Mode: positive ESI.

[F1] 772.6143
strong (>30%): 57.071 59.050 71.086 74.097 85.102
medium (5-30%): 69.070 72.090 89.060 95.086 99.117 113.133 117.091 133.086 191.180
Ion formula C40H86NO12+; adduct and structure open. Likely class: Organooxygen compounds. Confidence 0.95. Observed at 10.8 min.

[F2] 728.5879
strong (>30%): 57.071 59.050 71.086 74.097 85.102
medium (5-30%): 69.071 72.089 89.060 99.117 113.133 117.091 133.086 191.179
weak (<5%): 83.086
Ion formula C38H82NO11+; adduct and structure open. Likely class: Organooxygen compounds. Confidence 0.97. Observed at 10.8 min.

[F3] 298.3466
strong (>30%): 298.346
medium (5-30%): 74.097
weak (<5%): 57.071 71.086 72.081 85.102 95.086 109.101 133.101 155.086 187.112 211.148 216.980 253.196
Ion formula C20H44N+; adduct and structure open. Likely class: Organonitrogen compounds. Confidence 1.00. Observed at 11.0 min.

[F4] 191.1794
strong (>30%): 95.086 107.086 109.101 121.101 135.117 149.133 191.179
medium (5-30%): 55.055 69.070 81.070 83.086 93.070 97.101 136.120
Ion formula C14H23+; adduct and structure open. Confidence 1.00. Observed at 11.0 min.

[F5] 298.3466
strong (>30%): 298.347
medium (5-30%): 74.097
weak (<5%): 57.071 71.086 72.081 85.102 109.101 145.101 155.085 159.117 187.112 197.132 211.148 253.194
Ion formula C20H44N+; adduct and structure open. Likely class: Organonitrogen compounds. Confidence 1.00. Observed at 11.0 min.

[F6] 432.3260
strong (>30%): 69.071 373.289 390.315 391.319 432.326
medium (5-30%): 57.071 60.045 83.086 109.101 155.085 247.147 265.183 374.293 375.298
Ion formula C30H42NO+; adduct and structure open. This ion alone may not settle the call. Confidence 0.92. Observed at 11.1 min.

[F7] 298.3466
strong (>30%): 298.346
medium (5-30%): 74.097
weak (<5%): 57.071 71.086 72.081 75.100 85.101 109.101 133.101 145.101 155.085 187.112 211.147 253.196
Ion formula C20H44N+; adduct and structure open. Likely class: Organonitrogen compounds. Confidence 1.00. Observed at 11.1 min.

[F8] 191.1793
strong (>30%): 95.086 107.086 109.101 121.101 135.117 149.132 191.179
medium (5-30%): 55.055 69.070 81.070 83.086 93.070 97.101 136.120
Ion formula C14H23+; adduct and structure open. Confidence 1.00. Observed at 11.1 min.

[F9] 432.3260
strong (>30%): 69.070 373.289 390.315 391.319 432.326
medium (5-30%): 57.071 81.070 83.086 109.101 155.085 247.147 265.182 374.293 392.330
Ion formula C30H42NO+; adduct and structure open. This ion alone may not settle the call. Confidence 0.91. Observed at 11.2 min.

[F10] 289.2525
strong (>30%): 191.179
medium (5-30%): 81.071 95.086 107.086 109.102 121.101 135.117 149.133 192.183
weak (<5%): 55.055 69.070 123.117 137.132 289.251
Ion formula C20H33O+; adduct and structure open. Confidence 1.00. Observed at 11.2 min.

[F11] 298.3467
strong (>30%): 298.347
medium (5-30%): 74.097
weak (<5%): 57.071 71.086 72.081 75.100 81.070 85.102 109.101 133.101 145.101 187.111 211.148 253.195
Fragment formulas: 74.097 C4H12N+, 57.071 C4H9+. Ion formula C20H44N+; adduct and structure open. Likely class: Organonitrogen compounds. Confidence 1.00. Observed at 11.2 min.

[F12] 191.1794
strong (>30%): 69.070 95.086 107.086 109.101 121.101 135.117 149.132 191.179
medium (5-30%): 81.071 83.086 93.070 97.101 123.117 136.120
Ion formula C14H23+; adduct and structure open. Confidence 1.00. Observed at 11.2 min.

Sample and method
Source given for the study: environmental samples
Acquired on: Q Exactive HF
Preparation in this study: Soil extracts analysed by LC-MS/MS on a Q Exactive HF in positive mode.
Method: positive mode LC-MS/MS, Q Exactive HF
Material: forest soil
Setting: forest
Project: Tuebingen Forest Soil Meta-Metabolome
Keywords: Soil, Meta-Metabolome
